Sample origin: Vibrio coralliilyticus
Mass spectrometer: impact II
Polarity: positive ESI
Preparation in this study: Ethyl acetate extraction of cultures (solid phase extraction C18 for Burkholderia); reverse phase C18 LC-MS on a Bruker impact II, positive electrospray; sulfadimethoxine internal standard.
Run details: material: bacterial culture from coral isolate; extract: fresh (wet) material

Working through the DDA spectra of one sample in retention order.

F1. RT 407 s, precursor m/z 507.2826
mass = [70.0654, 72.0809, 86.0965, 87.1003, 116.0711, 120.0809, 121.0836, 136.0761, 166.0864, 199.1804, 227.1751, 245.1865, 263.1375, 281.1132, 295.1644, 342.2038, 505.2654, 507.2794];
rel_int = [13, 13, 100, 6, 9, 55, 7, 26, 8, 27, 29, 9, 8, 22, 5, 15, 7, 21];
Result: Main product ions: 281.1132 C13H17N2O5+, 227.1751 C12H23N2O2+, 199.1804 C11H23N2O+, 136.0761 C8H10NO+, 120.0809 C8H10N+, 86.0965 C5H12N+. Ion C25H39N4O7+, likely [M+H]+ of C25H38N4O7; structure open. Likely class: Polypeptides. Confidence 0.98.

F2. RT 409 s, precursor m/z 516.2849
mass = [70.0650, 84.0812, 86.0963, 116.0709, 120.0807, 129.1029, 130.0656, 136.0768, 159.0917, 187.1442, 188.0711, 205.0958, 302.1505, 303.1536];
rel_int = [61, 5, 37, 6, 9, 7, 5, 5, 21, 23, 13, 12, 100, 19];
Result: Main product ions: 302.1505 C16H20N3O3+, 188.0711 C11H10NO2+, 187.1442 C9H19N2O2+, 159.0917 C10H11N2+, 86.0963 C5H12N+, 70.0650 C4H8N+. Ion C26H38N5O6+, likely [M+H]+ of C26H37N5O6; structure open. Confidence 0.97.
Chance of each structure for C26H37N5O6 [M+H]+: CCC(C)C(NC(=O)C(N)C(C)O)C(=O)N1CCCC1C(=O)NC(Cc1c[nH]c2ccccc12)C(=O)O (in silico) 13%; CC(C)CC(NC(=O)C(N)C(C)O)C(=O)N1CCCC1C(=O)NC(Cc1c[nH]c2ccccc12)C(=O)O (in silico) 7%; none of these 80%

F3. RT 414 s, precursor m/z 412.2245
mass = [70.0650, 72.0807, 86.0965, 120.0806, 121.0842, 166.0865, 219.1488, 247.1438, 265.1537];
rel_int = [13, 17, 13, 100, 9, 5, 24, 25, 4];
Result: Fragments: 247.1438 C14H19N2O2+, 219.1488 C13H19N2O+, 120.0806 C8H10N+, 86.0965 C5H12N+, 72.0807 C4H10N+, 70.0650 C4H8N+. Ion C23H30N3O4+, likely [M+H]+ of C23H29N3O4; structure open. Confidence 0.97.
Chance of each structure for C23H29N3O4 [M+H]+: Val-Phe-Phe, CC(C)C(N)C(=O)NC(Cc1ccccc1)C(=O)NC(Cc1ccccc1)C(=O)O 8%; Phe-Val-Phe, CC(C)C(NC(=O)C(N)Cc1ccccc1)C(=O)NC(Cc1ccccc1)C(=O)O 4%; none of these 88%

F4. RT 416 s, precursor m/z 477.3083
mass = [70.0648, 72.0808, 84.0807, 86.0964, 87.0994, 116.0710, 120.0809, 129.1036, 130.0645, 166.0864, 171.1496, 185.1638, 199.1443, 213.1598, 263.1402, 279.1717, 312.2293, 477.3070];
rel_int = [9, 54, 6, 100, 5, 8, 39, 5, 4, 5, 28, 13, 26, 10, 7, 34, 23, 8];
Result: Main product ions: 279.1717 C15H23N2O3+, 120.0809 C8H10N+, 86.0964 C5H12N+, 72.0808 C4H10N+. Ion C25H41N4O5+, likely [M+H]+ of C25H40N4O5; structure open. Likely class: Polypeptides. Confidence 0.99.
Chance of each structure for C25H40N4O5 [M+H]+: CC(C)CC(NC(=O)C(NC(=O)C(N)C(C)C)C(C)C)C(=O)NC(Cc1ccccc1)C(=O)O (in silico) 17%; none of these 83%

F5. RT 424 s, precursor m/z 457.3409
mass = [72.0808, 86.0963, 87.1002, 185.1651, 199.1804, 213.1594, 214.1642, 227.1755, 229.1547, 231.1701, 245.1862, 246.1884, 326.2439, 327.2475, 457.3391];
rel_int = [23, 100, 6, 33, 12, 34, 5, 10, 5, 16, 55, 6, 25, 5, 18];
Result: Fragments: 245.1862 C12H25N2O3+, 86.0963 C5H12N+. Ion C23H45N4O5+, likely [M+H]+ of C23H44N4O5; structure open. Confidence 1.00.

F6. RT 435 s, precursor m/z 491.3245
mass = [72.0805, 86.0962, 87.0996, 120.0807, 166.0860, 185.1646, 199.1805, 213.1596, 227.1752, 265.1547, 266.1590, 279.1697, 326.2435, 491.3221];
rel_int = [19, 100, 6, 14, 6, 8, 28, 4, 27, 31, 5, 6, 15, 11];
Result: Ion C26H43N4O5+, likely [M+H]+ of C26H42N4O5; structure open. Likely class: Polypeptides. Confidence 1.00.
Chance of each structure for C26H42N4O5 [M+H]+: CC(C)CC(N)C(=O)NC(CC(C)C)C(=O)NC(C(=O)NC(Cc1ccccc1)C(=O)O)C(C)C 13%; CCC(C)C(NC(=O)C(N)CC(C)C)C(=O)NC(C(=O)NC(Cc1ccccc1)C(=O)O)C(C)C (in silico) 3%; none of these 84%

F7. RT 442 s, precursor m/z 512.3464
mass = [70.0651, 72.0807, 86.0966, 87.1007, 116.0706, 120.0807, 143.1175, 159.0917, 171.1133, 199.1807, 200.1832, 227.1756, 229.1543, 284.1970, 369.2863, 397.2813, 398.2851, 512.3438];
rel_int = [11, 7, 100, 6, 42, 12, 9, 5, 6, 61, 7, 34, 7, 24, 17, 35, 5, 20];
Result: Main product ions: 199.1807 C11H23N2O+, 86.0966 C5H12N+. Ion C25H46N5O6+, likely [M+H]+ of C25H45N5O6; structure open. Confidence 0.94.

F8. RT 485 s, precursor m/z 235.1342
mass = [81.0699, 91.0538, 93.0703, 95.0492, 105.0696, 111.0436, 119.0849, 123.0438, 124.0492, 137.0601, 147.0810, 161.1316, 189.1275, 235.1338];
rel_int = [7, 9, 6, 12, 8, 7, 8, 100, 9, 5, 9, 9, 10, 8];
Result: Fragment formulas: 189.1275 C13H17O+, 123.0438 C7H7O2+, 95.0492 C6H7O+, 91.0538 C7H7+. Composition C14H19O3+; not identified further. Confidence 1.00.

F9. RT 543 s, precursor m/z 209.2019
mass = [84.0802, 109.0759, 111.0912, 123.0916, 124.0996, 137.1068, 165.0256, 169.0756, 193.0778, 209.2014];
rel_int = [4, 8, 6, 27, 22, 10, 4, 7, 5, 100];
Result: Main product ions: 137.1068 C8H13N2+, 123.0916 C7H11N2+, 109.0759 C6H9N2+. Ion C13H25N2+, likely [M+H]+ of C13H24N2; structure open. Likely class: Azoles. Confidence 0.93.
Chance of each structure for C13H24N2 [M+H]+: CCCCCCCc1nc(C)c(C)n1C (in silico) 14%; 4-ethyl-2-heptyl-5-methyl-1H-imidazole, CCCCCCCc1nc(CC)c(C)[nH]1 14%; none of these 72%

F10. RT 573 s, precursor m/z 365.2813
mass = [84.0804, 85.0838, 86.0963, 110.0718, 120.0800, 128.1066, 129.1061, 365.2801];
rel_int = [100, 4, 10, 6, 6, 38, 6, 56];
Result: Ion formula probably C21H37N2O3+. Confidence 0.83.
Chance of each structure for C21H33NO3 [M+NH4]+: C=C1CCCC2(C)CC3OC(=O)C(CN4CCCCC4CO)C3CC12 16%; C=C1CCCC2(C)CC3OC(=O)C(CN4CC(C)OC(C)C4)C3CC12 10%; C=C1CCCC2(C)CC3OC(=O)C(CN4CCCC4COC)C3CC12 3%; none of these 71%

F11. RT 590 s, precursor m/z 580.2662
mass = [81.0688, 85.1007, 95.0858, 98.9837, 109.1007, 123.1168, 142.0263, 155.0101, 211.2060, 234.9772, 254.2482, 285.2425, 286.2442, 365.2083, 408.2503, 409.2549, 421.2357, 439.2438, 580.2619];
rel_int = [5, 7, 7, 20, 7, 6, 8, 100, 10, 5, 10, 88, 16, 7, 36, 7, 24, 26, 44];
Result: Assigned ions: 439.2438 C20H40O8P+, 421.2357 C20H38O7P+, 408.2503 C19H39NO6P+, 285.2425 C17H33O3+, 155.0101 C3H8O5P+, 98.9837 H4O4P+. Ion C22H48NO12P2+, likely [M+H]+ of C22H47NO12P2; structure open. Likely class: Glycerophospholipids. Confidence 0.93.
Chance of each structure for C22H47NO12P2 [M+H]+: CCCCCCCCCCCCCC(=O)OCC(O)COP(=O)(O)OCC(O)COP(=O)(O)OCCN (in silico) 17%; CCCCCCCCCCCCCC(=O)OC(COP(=O)(O)OCCN)COP(=O)(O)OCC(O)CO (in silico) 6%; none of these 77%

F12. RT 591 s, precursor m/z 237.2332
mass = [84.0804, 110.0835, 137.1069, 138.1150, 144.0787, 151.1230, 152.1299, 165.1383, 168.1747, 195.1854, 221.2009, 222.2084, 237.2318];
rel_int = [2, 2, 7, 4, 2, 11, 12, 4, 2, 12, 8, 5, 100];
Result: Fragments: 221.2009 C14H25N2+, 195.1854 C12H23N2+, 151.1230 C9H15N2+, 137.1069 C8H13N2+. Composition C15H29N2+; not identified further. Likely class: Azoles. Confidence 0.99.

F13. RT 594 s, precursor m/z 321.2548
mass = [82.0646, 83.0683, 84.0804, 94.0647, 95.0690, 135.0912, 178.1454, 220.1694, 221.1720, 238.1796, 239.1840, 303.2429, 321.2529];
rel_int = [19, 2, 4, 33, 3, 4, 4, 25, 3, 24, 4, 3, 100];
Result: Assigned ions: 238.1796 C14H24NO2+, 220.1694 C14H22NO+, 94.0647 C6H8N+, 82.0646 C5H8N+. Ion formula probably C19H33N2O2+. Confidence 0.82.

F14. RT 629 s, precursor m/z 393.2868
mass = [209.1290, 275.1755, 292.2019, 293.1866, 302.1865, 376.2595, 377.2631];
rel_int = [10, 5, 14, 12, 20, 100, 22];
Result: Composition C21H37N4O3+; not identified further. Likely class: Benzene and substituted derivatives. Confidence 0.97.

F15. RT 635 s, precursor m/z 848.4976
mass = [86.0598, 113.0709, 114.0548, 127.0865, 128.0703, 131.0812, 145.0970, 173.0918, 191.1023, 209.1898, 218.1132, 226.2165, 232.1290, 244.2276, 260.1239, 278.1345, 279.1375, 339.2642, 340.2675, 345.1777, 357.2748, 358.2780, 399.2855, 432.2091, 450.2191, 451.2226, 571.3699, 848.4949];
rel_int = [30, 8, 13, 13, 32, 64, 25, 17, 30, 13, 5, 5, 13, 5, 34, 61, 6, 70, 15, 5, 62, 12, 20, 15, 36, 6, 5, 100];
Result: Main product ions: 339.2642 C19H35N2O3+, 260.1239 C10H18N3O5+, 131.0812 C5H11N2O2+. Ion C38H70N7O14+, likely [M+H]+ of C38H69N7O14; structure open. Confidence 0.90.
Chance of each structure for C38H69N7O14 [M+H]+: CCCCCCCCCCCC(O)CC(=O)NC(CCCN(O)C(C)=O)C(=O)NC(CCCN(O)C(C)=O)C(=O)NC(CO)C(=O)NC(CCCN(O)C(C)=O)C(=O)O (in silico) 20%; none of these 80%

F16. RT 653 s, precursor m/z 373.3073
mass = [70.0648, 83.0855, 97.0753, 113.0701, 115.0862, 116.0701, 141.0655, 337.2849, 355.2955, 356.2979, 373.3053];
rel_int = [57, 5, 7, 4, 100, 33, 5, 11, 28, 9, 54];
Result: Main product ions: 116.0701 C5H10NO2+, 115.0862 C5H11N2O+, 70.0648 C4H8N+. Ion C20H41N2O4+, likely [M+H]+ of C20H40N2O4; structure open. Likely class: Carboxylic acids and derivatives. Confidence 0.99.

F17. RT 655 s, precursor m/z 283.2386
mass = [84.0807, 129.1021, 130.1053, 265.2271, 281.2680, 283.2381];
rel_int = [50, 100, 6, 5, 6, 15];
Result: Fragment formulas: 265.2271 C16H29N2O+, 129.1021 C6H13N2O+, 84.0807 C5H10N+. Ion C16H31N2O2+, likely [M+H]+ of C16H30N2O2; structure open. Likely class: Carboxylic acids and derivatives. Confidence 0.93.
Chance of each structure for C16H30N2O2 [M+H]+: N-(2-oxoazepan-3-yl)decanamide, CCCCCCCCCC(=O)NC1CCCCNC1=O 42%; none of these 58%

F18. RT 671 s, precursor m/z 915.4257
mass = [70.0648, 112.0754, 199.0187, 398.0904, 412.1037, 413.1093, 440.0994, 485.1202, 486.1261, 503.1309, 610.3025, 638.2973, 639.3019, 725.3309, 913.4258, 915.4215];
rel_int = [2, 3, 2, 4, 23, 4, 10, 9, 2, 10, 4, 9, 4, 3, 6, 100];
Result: No annotation.

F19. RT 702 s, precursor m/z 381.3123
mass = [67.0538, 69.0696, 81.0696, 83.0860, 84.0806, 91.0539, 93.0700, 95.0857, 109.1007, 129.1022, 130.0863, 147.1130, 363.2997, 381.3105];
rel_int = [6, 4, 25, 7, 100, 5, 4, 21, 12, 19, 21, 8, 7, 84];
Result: Fragments: 130.0863 C6H12NO2+, 129.1022 C6H13N2O+, 109.1007 C8H13+, 95.0857 C7H11+, 84.0806 C5H10N+, 81.0696 C6H9+. [M+H]+ of C22H40N2O3. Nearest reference: FA 16:2 amide of lysine; the fit is partial. Compound class: N-acyl amide.

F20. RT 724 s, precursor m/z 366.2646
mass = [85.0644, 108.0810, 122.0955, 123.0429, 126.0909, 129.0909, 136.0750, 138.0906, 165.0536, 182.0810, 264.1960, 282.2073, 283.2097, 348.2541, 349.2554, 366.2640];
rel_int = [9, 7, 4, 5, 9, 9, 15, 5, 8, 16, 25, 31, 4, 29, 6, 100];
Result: Fragment formulas: 348.2541 C21H34NO3+, 282.2073 C16H28NO3+, 264.1960 C16H26NO2+, 182.0810 C9H12NO3+. Ion C21H36NO4+, likely [M+H]+ of C21H35NO4; structure open. Confidence 0.73.

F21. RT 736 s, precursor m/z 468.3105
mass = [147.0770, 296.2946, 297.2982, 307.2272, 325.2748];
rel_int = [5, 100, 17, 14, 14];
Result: Peaks explained: 325.2748 C20H37O3+, 307.2272 C19H31O3+, 296.2946 C19H38NO+. Composition C22H47NO7P+; not identified further. Likely class: Glycerophospholipids. Confidence 0.96.

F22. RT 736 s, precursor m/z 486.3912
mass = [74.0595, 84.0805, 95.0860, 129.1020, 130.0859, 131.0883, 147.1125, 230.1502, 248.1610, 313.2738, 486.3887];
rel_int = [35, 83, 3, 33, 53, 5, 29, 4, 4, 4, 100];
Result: Main product ions: 130.0859 C6H12NO2+, 84.0805 C5H10N+, 74.0595 C3H8NO+. Ion C26H52N3O5+, likely [M+H]+ of C26H51N3O5; structure open. Likely class: Carboxylic acids and derivatives. Confidence 0.98.
Chance of each structure for C26H51N3O5 [M+H]+: CCCCCCCCCCCCCCCC(=O)NC(CCCCN)C(=O)NC(C(=O)O)C(C)O 17%; CCCCCCCCCCCCCCCC(=O)NC(C(=O)NC(CCCCN)C(=O)O)C(C)O (in silico) 7%; CCCCCCCCCCCCCCCC(=O)OC(C)C(N)C(=O)NC(CCCCN)C(=O)O (in silico) 5%; none of these 71%
